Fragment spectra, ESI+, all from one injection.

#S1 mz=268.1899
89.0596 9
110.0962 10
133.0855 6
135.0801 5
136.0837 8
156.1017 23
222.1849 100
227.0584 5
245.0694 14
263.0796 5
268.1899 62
Likely formula C15H25NO3 ([M+H]+, ion C15H26NO3+). Elutes at 2.5 min.
Peak formulas, by exact mass: m/z 110.0962 C7H12N+ | m/z 135.0801 C9H11O+ | m/z 156.1017 C8H14NO2+ | m/z 222.1849 C14H24NO+ | m/z 268.1899 C15H26NO3+ precursor

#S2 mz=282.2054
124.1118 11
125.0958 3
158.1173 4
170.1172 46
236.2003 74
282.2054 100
Likely formula C16H27NO3 ([M+H]+, ion C16H28NO3+). Class: Carboxylic acids and derivatives. Elutes at 2.6 min.
Peak formulas, by exact mass: m/z 124.1118 C8H14N+ | m/z 125.0958 C8H13O+ | m/z 158.1173 C8H16NO2+ | m/z 170.1172 C9H16NO2+ | m/z 236.2003 C15H26NO+ | m/z 282.2054 C16H28NO3+ precursor
Structure candidates for C16H27NO3 [M+H]+, most likely first: O=C(O)C1CC2CCCCC2N1C1CCCCCC1O, p=14% | CCCCCCC(=O)N1C(C(=O)O)CC2CCCCC21, p=5% | none of these, p=81%

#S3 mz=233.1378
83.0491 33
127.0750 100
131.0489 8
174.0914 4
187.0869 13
Likely formula C11H20O5 ([M+H]+, ion C11H21O5+). Elutes at 2.5 min.
Peak formulas, by exact mass: m/z 83.0491 C5H7O+ | m/z 127.0750 C7H11O2+ | m/z 131.0489 C9H7O+
Structure candidates for C11H20O5 [M+H]+, most likely first: 2-[2-(2-hydroxyethoxy)ethoxy]ethyl 3-methylbut-2-enoate, CC(C)=CC(=O)OCCOCCOCCO, p=28% | 2-[2-(2-hydroxyethoxy)ethoxy]ethyl 2-methylbut-2-enoate, CC=C(C)C(=O)OCCOCCOCCO, p=18% | none of these, p=54%

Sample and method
Organism or sample type: Homo sapiens
Mass spectrometer: Q Exactive
Material: tooth powder
Clinical group: no disease reported
Extract: methanol-water (1:1)
Method: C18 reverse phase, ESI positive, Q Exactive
Title: phase2 1000 teeth
Repository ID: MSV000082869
